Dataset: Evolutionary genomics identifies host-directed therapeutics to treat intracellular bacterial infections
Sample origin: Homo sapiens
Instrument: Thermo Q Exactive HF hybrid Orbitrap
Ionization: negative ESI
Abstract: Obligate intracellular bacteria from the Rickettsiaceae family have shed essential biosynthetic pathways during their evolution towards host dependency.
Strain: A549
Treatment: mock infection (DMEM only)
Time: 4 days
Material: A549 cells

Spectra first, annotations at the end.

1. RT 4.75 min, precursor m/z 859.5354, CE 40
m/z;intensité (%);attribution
69.0977;4;
78.9578;70;
96.9684;18;
106.1221;4;
152.9950;24;C3H6O5P-
223.0025;8;
241.0120;34;C6H10O8P-
255.2341;12;
277.2177;22;C18H29O2-
283.2641;41;C18H35O2-
301.7787;19;
301.8195;10;
305.2516;6;
419.2603;6;
859.5366;100;C45H80O13P- precursor
2. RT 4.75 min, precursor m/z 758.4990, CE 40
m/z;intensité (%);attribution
59.0156;21;
78.9580;100;
86.0276;17;
152.9948;80;C3H6O5P-
253.2173;28;C16H29O2-
255.2332;21;C16H31O2-
281.2492;67;C18H33O2-
283.2653;32;
301.7870;21;
346.8233;19;
353.8362;19;
417.2403;24;C21H38O6P-
423.3496;18;C29H45NO-•
479.3818;21;
671.4657;76;C37H68O8P-
758.5034;29;C40H73NO10P- precursor
3. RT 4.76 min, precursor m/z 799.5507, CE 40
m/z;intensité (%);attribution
59.0126;2;
78.9577;6;
152.9945;7;
279.2339;10;
281.2483;100;C18H33O2-
301.8036;3;
307.2641;89;C20H35O2-
307.3052;3;
309.2789;11;C20H37O2-
799.5499;32;C44H80O10P- precursor
4. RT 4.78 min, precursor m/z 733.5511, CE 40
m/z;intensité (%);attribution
78.9578;100;
90.1215;8;
168.0424;27;C4H11NO4P-
225.2289;8;
301.7757;10;
301.8096;11;
523.8561;11;
673.5280;72;C37H74N2O6P-
5. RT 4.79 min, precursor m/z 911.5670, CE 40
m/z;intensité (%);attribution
78.9579;56;
96.9686;9;H2O4P-
152.9955;17;C3H6O5P-
241.0117;23;C6H10O8P-
281.2511;9;
301.8002;15;
305.2490;18;C20H33O2-
307.2656;22;
911.5651;100;C49H84O13P- precursor
6. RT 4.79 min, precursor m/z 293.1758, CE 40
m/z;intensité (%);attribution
60.9472;4;
71.0125;8;
96.9589;10;
110.1428;5;
136.0884;31;C9H12O-•
177.0911;7;C11H13O2-
192.1153;25;C12H16O2-•
193.1593;61;C13H21O-
205.1235;9;C13H17O2-
220.1465;50;C14H20O2-•
221.1543;100;C14H21O2-
236.1051;81;C13H16O4-•
249.1858;25;C16H25O2-
283.1023;5;
293.1765;47;C17H25O4- precursor
7. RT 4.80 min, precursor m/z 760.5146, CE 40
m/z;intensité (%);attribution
78.9579;100;
96.9686;8;H2O4P-
152.9948;67;C3H6O5P-
253.2178;13;C16H29O2-
254.2211;7;
255.2330;40;C16H31O2-
256.2364;24;
281.2488;11;C18H33O2-
282.2518;12;
283.2642;38;C18H35O2-
284.2676;31;
301.7930;9;
391.2259;18;C19H36O6P-
392.2290;15;
419.2543;11;
420.2602;15;
673.4824;6;C37H70O8P-
674.4849;83;
8. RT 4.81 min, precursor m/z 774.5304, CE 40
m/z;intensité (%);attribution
78.9578;7;
168.0442;3;
224.0694;2;
225.1859;2;
227.2019;4;
251.2022;9;C16H27O2-
253.1727;2;
253.2173;100;C16H29O2-
253.2483;3;
255.2336;6;C16H31O2-
279.2332;4;
281.2495;4;
301.7956;8;
478.2939;2;
714.5076;35;C39H73NO8P-
9. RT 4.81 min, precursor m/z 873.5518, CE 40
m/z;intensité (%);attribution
67.9944;14;
78.9579;93;
83.0080;13;
87.0866;16;
96.9678;16;
152.9947;17;C3H6O5P-
241.0120;45;C6H10O8P-
255.2330;41;C16H31O2-
269.2490;23;C17H33O2-
293.2485;13;C19H33O2-
301.7931;32;
319.2657;26;
873.5568;100;C46H82O13P- precursor
10. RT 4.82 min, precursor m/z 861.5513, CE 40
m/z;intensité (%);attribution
78.9578;70;
96.9683;16;
152.9948;19;C3H6O5P-
223.0017;4;
241.0113;25;C6H10O8P-
255.2325;3;
281.2484;100;C18H33O2-
301.8058;7;
307.2648;3;
373.0639;2;
417.2409;7;C21H38O6P-
559.1375;2;
579.2972;5;
861.5501;80;C45H82O13P- precursor
11. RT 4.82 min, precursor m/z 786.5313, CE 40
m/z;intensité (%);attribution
78.9579;61;
96.9685;7;
152.9948;44;C3H6O5P-
281.2487;100;C18H33O2-
281.2834;6;
301.7961;15;
309.2798;6;C20H37O2-
331.2511;3;
417.2409;41;C21H38O6P-
435.2499;11;C21H40O7P-
699.4968;50;C39H72O8P-
771.4948;3;
786.5317;6;C42H77NO10P- precursor
12. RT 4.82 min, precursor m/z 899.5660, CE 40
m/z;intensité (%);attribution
78.9578;52;
96.9682;17;
125.9224;16;
241.0111;28;C6H10O8P-
281.2485;51;C18H33O2-
301.7925;81;
319.2642;18;C21H35O2-
899.5679;100;C48H84O13P- precursor

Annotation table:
1 (859.5354): PI 18:0_18:3, C45H81O13P, [M-H]-; phosphatidylinositol by its class-specific fragments.
2 (758.4990): Fragments are those of a phosphatidylserine. Mass fits PS 16:1_18:1, C40H74NO10P, as [M-H]-.
3 (799.5507): Level 3: PG 18:1_20:2 | C44H81O10P | [M-H]-. Double-bond positions are not determined.
4 (733.5511): sphingomyelin; SM 33:1;O2; C38H77N2O6P; [M+HCOO]-. Only the total of carbons and double bonds is known.
5 (911.5670): [M-H]- of PI 20:2_20:3, C49H85O13P (rule-based lipid annotation).
6 (293.1758): Level 4: C17H25O4-.
7 (760.5146): Fragments are those of a phosphatidylserine. Mass fits PS 34:1, C40H76NO10P, as [M-H]-. Only the total of carbons and double bonds is known.
8 (774.5304): Fragments are those of a phosphatidylcholine. Mass fits PC 16:1_16:1, C40H76NO8P, as [M+HCOO]-.
9 (873.5518): phosphatidylinositol; PI 16:0_21:3; C46H83O13P; [M-H]-. Chain lengths come from the fragments; sn-positions and double-bond positions are open.
10 (861.5513): PI 18:1_18:1, C45H83O13P, [M-H]-; phosphatidylinositol by its class-specific fragments. Double-bond positions are not determined.
11 (786.5313): phosphatidylserine; PS 18:1_18:1; C42H78NO10P; [M-H]-.
12 (899.5660): [M-H]- of PI 18:1_21:3, C48H85O13P (rule-based lipid annotation). Double-bond positions are not determined.
